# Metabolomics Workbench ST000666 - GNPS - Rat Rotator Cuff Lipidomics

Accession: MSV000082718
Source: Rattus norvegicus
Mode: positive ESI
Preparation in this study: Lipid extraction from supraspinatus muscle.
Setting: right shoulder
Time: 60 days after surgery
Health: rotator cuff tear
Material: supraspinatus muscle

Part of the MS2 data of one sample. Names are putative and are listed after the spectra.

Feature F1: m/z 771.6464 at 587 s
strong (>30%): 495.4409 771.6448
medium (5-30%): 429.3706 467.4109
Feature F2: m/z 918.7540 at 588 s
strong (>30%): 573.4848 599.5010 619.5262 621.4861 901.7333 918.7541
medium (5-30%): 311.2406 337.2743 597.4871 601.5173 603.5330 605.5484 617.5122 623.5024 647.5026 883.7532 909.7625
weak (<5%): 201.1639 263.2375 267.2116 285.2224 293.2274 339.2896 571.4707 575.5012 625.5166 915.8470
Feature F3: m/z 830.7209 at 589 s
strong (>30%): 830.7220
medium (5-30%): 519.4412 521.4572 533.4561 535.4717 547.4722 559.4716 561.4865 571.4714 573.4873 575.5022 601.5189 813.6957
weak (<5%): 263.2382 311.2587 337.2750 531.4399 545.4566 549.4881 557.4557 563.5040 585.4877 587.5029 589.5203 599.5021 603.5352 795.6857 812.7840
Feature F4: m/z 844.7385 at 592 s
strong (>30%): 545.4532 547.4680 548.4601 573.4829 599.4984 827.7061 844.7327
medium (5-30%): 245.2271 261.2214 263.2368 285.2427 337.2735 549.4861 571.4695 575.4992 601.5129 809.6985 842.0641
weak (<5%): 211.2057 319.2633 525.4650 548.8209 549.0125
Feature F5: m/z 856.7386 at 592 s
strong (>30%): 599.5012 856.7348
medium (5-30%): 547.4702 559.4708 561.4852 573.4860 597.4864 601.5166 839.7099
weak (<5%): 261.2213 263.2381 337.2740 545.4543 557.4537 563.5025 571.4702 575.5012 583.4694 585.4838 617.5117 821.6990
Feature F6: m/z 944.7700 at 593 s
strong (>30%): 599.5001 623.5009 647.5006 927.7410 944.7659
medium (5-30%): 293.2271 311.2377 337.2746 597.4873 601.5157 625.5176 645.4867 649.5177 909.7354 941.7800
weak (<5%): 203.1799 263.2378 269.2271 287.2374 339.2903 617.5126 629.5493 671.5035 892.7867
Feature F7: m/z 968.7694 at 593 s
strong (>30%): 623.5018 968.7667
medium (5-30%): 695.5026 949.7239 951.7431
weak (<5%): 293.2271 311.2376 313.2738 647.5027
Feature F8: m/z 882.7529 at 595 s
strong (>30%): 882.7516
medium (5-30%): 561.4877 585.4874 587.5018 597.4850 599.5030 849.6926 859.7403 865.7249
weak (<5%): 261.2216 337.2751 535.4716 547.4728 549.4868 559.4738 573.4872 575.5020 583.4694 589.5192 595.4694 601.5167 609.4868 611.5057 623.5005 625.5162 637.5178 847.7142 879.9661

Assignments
F1 (771.6464): Ion formula probably C47H88NaO6+.
Fragment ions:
771.6448: precursor
467.4109: C29H55O4+
F2 (918.7540): triacylglycerol; TG 56:9; C59H96O6; [M+NH4]+.
Fragment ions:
918.7541: precursor
901.7333: C59H97O6+ loss of NH3
647.5026: C43H67O4+
625.5166: C41H69O4+
623.5024: C41H67O4+
621.4861: C41H65O4+
617.5122: C39H69O5+
605.5484: C39H73O4+
603.5330: C39H71O4+
601.5173: C39H69O4+
599.5010: C39H67O4+
597.4871: C39H65O4+
571.4707: C37H63O4+
337.2743: C21H37O3+
285.2224: C20H29O+
267.2116: C20H27+
F3 (830.7209): Level 3: TG 49:4 | C52H92O6 | [M+NH4]+. Only the total of carbons and double bonds is known.
Fragment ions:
830.7220: precursor
813.6957: C52H93O6+ loss of NH3
795.6857: C52H91O5+ loss of H2O + NH3
603.5352: C39H71O4+
601.5189: C39H69O4+
599.5021: C39H67O4+
589.5203: C38H69O4+
587.5029: C38H67O4+
585.4877: C38H65O4+
575.5022: C37H67O4+
573.4873: C37H65O4+
571.4714: C37H63O4+
563.5040: C36H67O4+
561.4865: C36H65O4+
559.4716: C36H63O4+
557.4557: C36H61O4+
549.4881: C35H65O4+
547.4722: C35H63O4+
545.4566: C35H61O4+
535.4717: C34H63O4+
533.4561: C34H61O4+
531.4399: C34H59O4+
521.4572: C33H61O4+
519.4412: C33H59O4+
337.2750: C21H37O3+
263.2382: C18H31O+
F4 (844.7385): Level 3: TG 50:4 | C53H94O6 | [M+NH4]+. Only the total of carbons and double bonds is known.
Fragment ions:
844.7327: precursor
809.6985: C53H93O5+ loss of H2O + NH3
571.4695: C37H63O4+
549.4861: C35H65O4+
337.2735: C21H37O3+
319.2633: C21H35O2+
285.2427: C17H33O3+
263.2368: C18H31O+
261.2214: C18H29O+
245.2271: C18H29+
211.2057: C14H27O+
F5 (856.7386): Level 3: TG 51:5 | C54H94O6 | [M+NH4]+.
Fragment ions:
856.7348: precursor
839.7099: C54H95O6+ loss of NH3
821.6990: C54H93O5+ loss of H2O + NH3
601.5166: C39H69O4+
599.5012: C39H67O4+
597.4864: C39H65O4+
583.4694: C38H63O4+
575.5012: C37H67O4+
573.4860: C37H65O4+
571.4702: C37H63O4+
561.4852: C36H65O4+
559.4708: C36H63O4+
557.4537: C36H61O4+
547.4702: C35H63O4+
545.4543: C35H61O4+
337.2740: C21H37O3+
263.2381: C18H31O+
F6 (944.7700): Level 3: TG 58:10 | C61H98O6 | [M+NH4]+.
Fragment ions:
944.7659: precursor
927.7410: C61H99O6+ loss of NH3
909.7354: C61H97O5+ loss of H2O + NH3
649.5177: C43H69O4+
647.5006: C43H67O4+
645.4867: C43H65O4+
625.5176: C41H69O4+
623.5009: C41H67O4+
617.5126: C39H69O5+
597.4873: C39H65O4+
337.2746: C21H37O3+
311.2377: C22H31O+
293.2271: C22H29+
269.2271: C20H29+
263.2378: C18H31O+
F7 (968.7694): Level 3: TG 60:12 | C63H98O6 | [M+NH4]+. Only the total of carbons and double bonds is known.
Fragment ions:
968.7667: precursor
951.7431: C63H99O6+ loss of NH3
695.5026: C47H67O4+
623.5018: C41H67O4+
313.2738: C19H37O3+
311.2376: C22H31O+
F8 (882.7529): [M+NH4]+ of TG 53:6, C56H96O6 (rule-based lipid annotation). Only the total of carbons and double bonds is known.
Fragment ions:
882.7516: precursor
865.7249: C56H97O6+ loss of NH3
847.7142: C56H95O5+ loss of H2O + NH3
625.5162: C41H69O4+
623.5005: C41H67O4+
611.5057: C40H67O4+
609.4868: C40H65O4+
601.5167: C39H69O4+
599.5030: C39H67O4+
597.4850: C39H65O4+
595.4694: C39H63O4+
589.5192: C38H69O4+
587.5018: C38H67O4+
585.4874: C38H65O4+
583.4694: C38H63O4+
575.5020: C37H67O4+
573.4872: C37H65O4+
561.4877: C36H65O4+
549.4868: C35H65O4+
535.4716: C34H63O4+
337.2751: C21H37O3+
